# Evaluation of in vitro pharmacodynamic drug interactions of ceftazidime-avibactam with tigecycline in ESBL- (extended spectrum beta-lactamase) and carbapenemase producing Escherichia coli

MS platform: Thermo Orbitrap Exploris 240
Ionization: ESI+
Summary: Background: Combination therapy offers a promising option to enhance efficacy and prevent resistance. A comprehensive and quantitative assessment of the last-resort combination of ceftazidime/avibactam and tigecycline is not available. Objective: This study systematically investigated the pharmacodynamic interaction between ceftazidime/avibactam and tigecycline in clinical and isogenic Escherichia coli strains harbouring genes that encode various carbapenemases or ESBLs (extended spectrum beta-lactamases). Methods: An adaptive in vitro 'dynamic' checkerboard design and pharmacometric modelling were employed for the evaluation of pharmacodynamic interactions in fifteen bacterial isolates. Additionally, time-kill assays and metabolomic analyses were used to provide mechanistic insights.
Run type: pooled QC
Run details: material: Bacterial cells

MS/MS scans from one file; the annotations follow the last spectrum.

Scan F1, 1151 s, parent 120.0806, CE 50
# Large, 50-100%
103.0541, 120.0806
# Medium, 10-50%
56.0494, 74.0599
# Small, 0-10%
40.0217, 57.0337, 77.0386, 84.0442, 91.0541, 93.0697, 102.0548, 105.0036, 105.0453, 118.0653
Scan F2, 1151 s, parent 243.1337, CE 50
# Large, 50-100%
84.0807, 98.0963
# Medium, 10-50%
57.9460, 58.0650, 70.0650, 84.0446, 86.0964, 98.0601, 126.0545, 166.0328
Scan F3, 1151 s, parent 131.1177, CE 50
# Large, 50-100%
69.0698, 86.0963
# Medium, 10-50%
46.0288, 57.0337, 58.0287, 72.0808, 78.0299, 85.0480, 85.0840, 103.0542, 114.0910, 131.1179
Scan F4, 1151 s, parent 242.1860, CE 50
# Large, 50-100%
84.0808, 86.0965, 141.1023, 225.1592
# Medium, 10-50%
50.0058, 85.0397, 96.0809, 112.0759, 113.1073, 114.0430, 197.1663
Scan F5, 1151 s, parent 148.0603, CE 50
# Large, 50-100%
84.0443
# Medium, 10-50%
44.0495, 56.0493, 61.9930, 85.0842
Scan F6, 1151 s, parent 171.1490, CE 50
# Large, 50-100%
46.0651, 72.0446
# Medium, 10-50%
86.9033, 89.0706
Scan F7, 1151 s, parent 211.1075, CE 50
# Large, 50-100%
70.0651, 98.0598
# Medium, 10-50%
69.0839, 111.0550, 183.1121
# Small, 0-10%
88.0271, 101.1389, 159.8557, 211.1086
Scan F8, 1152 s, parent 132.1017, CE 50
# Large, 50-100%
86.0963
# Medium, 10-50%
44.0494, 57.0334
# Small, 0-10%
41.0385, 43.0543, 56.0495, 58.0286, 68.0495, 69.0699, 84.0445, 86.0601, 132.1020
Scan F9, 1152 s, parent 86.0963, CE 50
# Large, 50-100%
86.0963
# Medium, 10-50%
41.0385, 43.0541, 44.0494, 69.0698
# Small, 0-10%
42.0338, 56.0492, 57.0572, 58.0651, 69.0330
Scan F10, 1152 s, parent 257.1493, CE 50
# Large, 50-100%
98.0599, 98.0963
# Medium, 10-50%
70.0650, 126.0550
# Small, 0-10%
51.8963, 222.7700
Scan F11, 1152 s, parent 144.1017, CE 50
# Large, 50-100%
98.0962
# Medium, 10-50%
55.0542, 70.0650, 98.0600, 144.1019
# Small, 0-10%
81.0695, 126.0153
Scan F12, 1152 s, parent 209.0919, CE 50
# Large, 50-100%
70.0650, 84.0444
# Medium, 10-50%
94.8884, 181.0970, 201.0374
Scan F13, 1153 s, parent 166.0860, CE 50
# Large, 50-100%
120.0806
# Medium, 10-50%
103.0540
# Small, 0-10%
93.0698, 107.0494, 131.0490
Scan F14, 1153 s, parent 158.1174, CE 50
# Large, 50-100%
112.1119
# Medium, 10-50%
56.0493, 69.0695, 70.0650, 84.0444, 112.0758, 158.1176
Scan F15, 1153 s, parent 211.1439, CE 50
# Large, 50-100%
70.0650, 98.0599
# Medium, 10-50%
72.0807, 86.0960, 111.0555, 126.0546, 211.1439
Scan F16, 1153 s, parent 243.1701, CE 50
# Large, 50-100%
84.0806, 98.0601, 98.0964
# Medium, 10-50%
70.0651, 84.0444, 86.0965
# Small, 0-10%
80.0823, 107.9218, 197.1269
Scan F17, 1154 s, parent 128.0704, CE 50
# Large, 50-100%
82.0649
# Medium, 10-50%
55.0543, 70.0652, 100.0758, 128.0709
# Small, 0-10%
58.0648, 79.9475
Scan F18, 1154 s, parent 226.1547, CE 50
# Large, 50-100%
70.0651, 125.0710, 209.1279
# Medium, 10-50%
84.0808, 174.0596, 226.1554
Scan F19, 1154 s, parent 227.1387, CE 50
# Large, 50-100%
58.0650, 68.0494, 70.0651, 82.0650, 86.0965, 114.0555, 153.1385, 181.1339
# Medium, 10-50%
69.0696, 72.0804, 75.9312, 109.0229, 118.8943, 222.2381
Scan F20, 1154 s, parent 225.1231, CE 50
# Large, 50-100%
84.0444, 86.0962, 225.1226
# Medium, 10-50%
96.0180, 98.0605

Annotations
F1 (120.0806): Composition C8H10N+; not identified further. Possibly formed in the source.
Peaks: 56.0494 C3H6N+ (C5H4 lost); 77.0386 C6H5+ (C2H5N lost); 91.0541 C7H7+ (CH3N lost); 93.0697 C7H9+ (HCN lost); 103.0541 C8H7+ (NH3 lost); 120.0806 C8H10N+ (precursor)
F2 (243.1337): Composition C11H19N2O4+; not identified further.
Peaks: 58.0650 C3H8N+ (C8H11NO4 lost); 70.0650 C4H8N+ (C7H11NO4 lost); 84.0446 C4H6NO+ (C7H13NO3 lost); 84.0807 C5H10N+ (C6H9NO4 lost); 86.0964 C5H12N+ (C6H7NO4 lost); 98.0601 C5H8NO+ (C6H11NO3 lost); 98.0963 C6H12N+ (C5H7NO4 lost); 126.0545 C6H8NO2+ (C5H11NO2 lost)
F3 (131.1177): Likely formula C6H14N2O ([M+H]+, ion C6H15N2O+).
Chance of each structure for C6H14N2O [M+H]+: N-(5-aminopentyl)formamide, NCCCCCNC=O: 0.45; none of these: 0.55
Peaks: 46.0288 CH4NO+ (C5H11N lost); 57.0337 C3H5O+ (C3H10N2 lost); 58.0287 C2H4NO+ (C4H11N lost); 69.0698 C5H9+ (CH6N2O lost); 72.0808 C4H10N+ (C2H5NO lost); 86.0963 C5H12N+ (CH3NO lost); 114.0910 C6H12NO+ (NH3 lost); 131.1179 C6H15N2O+ (precursor)
F4 (242.1860): Likely formula C12H23N3O2 ([M+H]+, ion C12H24N3O2+).
Chance of each structure for C12H23N3O2 [M+H]+: 3-(4-aminobutyl)-6-(2-methylpropyl)piperazine-2,5-dione, CC(C)CC1NC(=O)C(CCCCN)NC1=O: 0.34; 3-(4-aminobutyl)-6-[(2S)-butan-2-yl]piperazine-2,5-dione, CCC(C)C1NC(=O)C(CCCCN)NC1=O (in silico): 0.12; none of these: 0.54
Peaks: 84.0808 C5H10N+ (C7H14N2O2 lost); 85.0397 C3H5N2O+ (C9H19NO lost); 86.0965 C5H12N+ (C7H12N2O2 lost); 96.0809 C6H10N+ (C6H14N2O2 lost); 112.0759 C6H10NO+ (C6H14N2O lost); 113.1073 C6H13N2+ (C6H11NO2 lost); 141.1023 C7H13N2O+ (C5H11NO lost); 225.1592 C12H21N2O2+ (NH3 lost)
F5 (148.0603): Likely formula C5H9NO4 ([M+H]+, ion C5H10NO4+).
Chance of each structure for C5H9NO4 [M+H]+: glutamic acid, NC(CCC(=O)O)C(=O)O: 0.48; 2-Oxo-4-hydroxy-5-aminovalerate, NCC(O)CC(=O)C(=O)O: 0.06; 4-Hydroxyglutamate semialdehyde, NC(CC(O)C=O)C(=O)O: 0.04; none of these: 0.42
Peaks: 44.0495 C2H6N+ (C3H4O4 lost); 56.0493 C3H6N+ (C2H4O4 lost); 84.0443 C4H6NO+ (CH2O2 + H2O lost)
F6 (171.1490): Likely formula C9H18N2O ([M+H]+, ion C9H19N2O+).
Chance of each structure for C9H18N2O [M+H]+: 3-Cyclohexyl-1,1-dimethylurea, CN(C)C(=O)NC1CCCCC1: 0.12; 1-Cyclohexyl-3-ethylurea, CCNC(=O)NC1CCCCC1: 0.03; none of these: 0.85
Peaks: 46.0651 C2H8N+ (C7H11NO lost); 72.0446 C3H6NO+ (C6H13N lost); 89.0706 C3H9N2O+ (C6H10 lost)
F7 (211.1075): Composition C10H15N2O3+; not identified further.
Peaks: 70.0651 C4H8N+ (C6H7NO3 lost); 98.0598 C5H8NO+ (C5H7NO2 lost); 111.0550 C5H7N2O+ (C5H8O2 lost); 183.1121 C9H15N2O2+ (CO lost); 211.1086 C10H15N2O3+ (precursor)
F8 (132.1017): C6H13NO2, [M+H]+: Leucine or an isomer (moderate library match). CC(C)CC(N)C(=O)O The spectrum does not separate it from Norleucine (CCCCC(N)C(=O)O).
Peaks: 41.0385 C3H5+ (C3H9NO2 lost); 43.0543 C3H7+ (C3H7NO2 lost); 44.0494 C2H6N+ (C4H8O2 lost); 69.0699 C5H9+ (CH5NO2 lost); 86.0963 C5H12N+ (CH2O2 lost); 132.1020 C6H14NO2+ (precursor)
F9 (86.0963): Composition C5H12N+; not identified further. Possibly formed in the source.
Peaks: 41.0385 C3H5+ (C2H7N lost); 42.0338 C2H4N+ (C3H8 lost); 43.0541 C3H7+ (C2H5N lost); 44.0494 C2H6N+ (C3H6 lost); 58.0651 C3H8N+ (C2H4 lost); 69.0698 C5H9+ (NH3 lost); 86.0963 C5H12N+ (precursor)
F10 (257.1493): Likely formula C12H20N2O4 ([M+H]+, ion C12H21N2O4+).
Chance of each structure for C12H20N2O4 [M+H]+: CCC(C)C(NC(=O)CN1CCCC1=O)C(=O)O: 0.10; CC(C)CC(NC(=O)C1CCCN1C=O)C(=O)O (in silico): 0.06; CCC(C)C(NC(=O)C1CCCN1C=O)C(=O)O (in silico): 0.05; CC(C)CC(NC(=O)CN1CCCC1=O)C(=O)O: 0.03; none of these: 0.76
Peaks: 70.0650 C4H8N+ (C8H13NO4 lost); 98.0599 C5H8NO+ (C7H13NO3 lost); 98.0963 C6H12N+ (C6H9NO4 lost); 126.0550 C6H8NO2+ (C6H13NO2 lost)
F11 (144.1017): Composition C7H14NO2+; not identified further.
Peaks: 55.0542 C4H7+ (C3H7NO2 lost); 70.0650 C4H8N+ (C3H6O2 lost); 81.0695 C6H9+ (CH5NO2 lost); 98.0600 C5H8NO+ (C2H6O lost); 98.0962 C6H12N+ (CH2O2 lost); 144.1019 C7H14NO2+ (precursor)
F12 (209.0919): Composition C10H13N2O3+; not identified further.
Chance of each structure for C10H14N2O4 [M+H-H2O]+: PyroGlu-Pro, O=C1CCC(C(=O)N2CCCC2C(=O)O)N1: 0.16; none of these: 0.84
Peaks: 70.0650 C4H8N+ (C6H5NO3 lost); 84.0444 C4H6NO+ (C6H7NO2 lost); 181.0970 C9H13N2O2+ (CO lost)
F13 (166.0860): [M+H]+, C9H11NO2, NC(Cc1ccccc1)C(=O)O, Phenylalanine [level 2].
Peaks: 93.0698 C7H9+ (C2H3NO2 lost); 103.0540 C8H7+ (CH5NO2 lost); 107.0494 C7H7O+ (C2H5NO lost); 120.0806 C8H10N+ (CH2O2 lost); 131.0490 C9H7O+ (H2O + NH3 lost)
F14 (158.1174): Likely formula C8H15NO2 ([M+H]+, ion C8H16NO2+).
Chance of each structure for C8H15NO2 [M+H]+: 2-(ethenylamino)-4-methylpentanoic acid, C=CNC(CC(C)C)C(=O)O: 0.18; 2-methyl-4-(2-methylpropyl)-1,3-oxazolidin-5-one, CC(C)CC1NC(C)OC1=O: 0.09; 2-(pentylideneamino)propanoic acid, CCCCC=NC(C)C(=O)O: 0.06; C=CNC(C(=O)O)C(C)CC (in silico): 0.05; none of these: 0.62
Peaks: 56.0493 C3H6N+ (C5H10O2 lost); 69.0695 C5H9+ (C3H7NO2 lost); 70.0650 C4H8N+ (C4H8O2 lost); 84.0444 C4H6NO+ (C4H10O lost); 112.0758 C6H10NO+ (C2H6O lost); 112.1119 C7H14N+ (CH2O2 lost); 158.1176 C8H16NO2+ (precursor)
F15 (211.1439): Composition C11H19N2O2+; not identified further.
Peaks: 70.0650 C4H8N+ (C7H11NO2 lost); 72.0807 C4H10N+ (C7H9NO2 lost); 86.0960 C5H12N+ (C6H7NO2 lost); 98.0599 C5H8NO+ (C6H11NO lost); 111.0555 C5H7N2O+ (C6H12O lost); 126.0546 C6H8NO2+ (C5H11N lost); 211.1439 C11H19N2O2+ (precursor)
F16 (243.1701): Composition C12H23N2O3+; not identified further.
Peaks: 70.0651 C4H8N+ (C8H15NO3 lost); 84.0444 C4H6NO+ (C8H17NO2 lost); 84.0806 C5H10N+ (C7H13NO3 lost); 86.0965 C5H12N+ (C7H11NO3 lost); 98.0601 C5H8NO+ (C7H15NO2 lost); 98.0964 C6H12N+ (C6H11NO3 lost)
F17 (128.0704): Composition C6H10NO2+; not identified further.
Peaks: 55.0543 C4H7+ (C2H3NO2 lost); 58.0648 C3H8N+ (C3H2O2 lost); 70.0652 C4H8N+ (C2H2O2 lost); 82.0649 C5H8N+ (CH2O2 lost); 100.0758 C5H10NO+ (CO lost); 128.0709 C6H10NO2+ (precursor)
F18 (226.1547): Likely formula C11H19N3O2 ([M+H]+, ion C11H20N3O2+).
Chance of each structure for C11H19N3O2 [M+H]+: NCCCCC1NC(=O)C2CCCN2C1=O: 0.30; none of these: 0.70
Peaks: 70.0651 C4H8N+ (C7H12N2O2 lost); 84.0808 C5H10N+ (C6H10N2O2 lost); 125.0710 C6H9N2O+ (C5H11NO lost); 209.1279 C11H17N2O2+ (NH3 lost); 226.1554 C11H20N3O2+ (precursor)
F19 (227.1387): Likely formula C11H18N2O3 ([M+H]+, ion C11H19N2O3+).
Chance of each structure for C11H18N2O3 [M+H]+: cyclo(L-Leu-L-4-Hyp), CC(C)CC1NC(=O)C2CC(O)CN2C1=O: 0.12; CC(C)CC1NC(=O)C2C(O)CCN2C1=O: 0.10; CCC(C)C1NC(=O)C2C(O)CCN2C1=O: 0.07; CCC(C)C1NC(=O)C2CCC(O)N2C1=O: 0.04; Staphyloamide A, CCC(C)C1NC(=O)C2(O)CCCN2C1=O: 0.04; none of these: 0.63
Peaks: 58.0650 C3H8N+ (C8H11NO3 lost); 68.0494 C4H6N+ (C7H13NO3 lost); 69.0696 C5H9+ (C6H10N2O3 lost); 70.0651 C4H8N+ (C7H11NO3 lost); 72.0804 C4H10N+ (C7H9NO3 lost); 82.0650 C5H8N+ (C6H11NO3 lost); 86.0965 C5H12N+ (C6H7NO3 lost); 114.0555 C5H8NO2+ (C6H11NO lost); 153.1385 C9H17N2+ (C2H2O3 lost); 181.1339 C10H17N2O+ (CH2O2 lost)
F20 (225.1231): Composition C11H17N2O3+; not identified further.
Chance of each structure: Pyroglutamylleucine, CC(C)CC(NC(=O)C1CCC(=O)N1)C(=O)O as [M+H-H2O]+: 0.15; NC(=O)CC1C2C=CC(C2)C1CC(=O)NO as [M+H]+: 0.03; none of these: 0.82
Peaks: 84.0444 C4H6NO+ (C7H11NO2 lost); 86.0962 C5H12N+ (C6H5NO3 lost); 98.0605 C5H8NO+ (C6H9NO2 lost); 225.1226 C11H17N2O3+ (precursor)
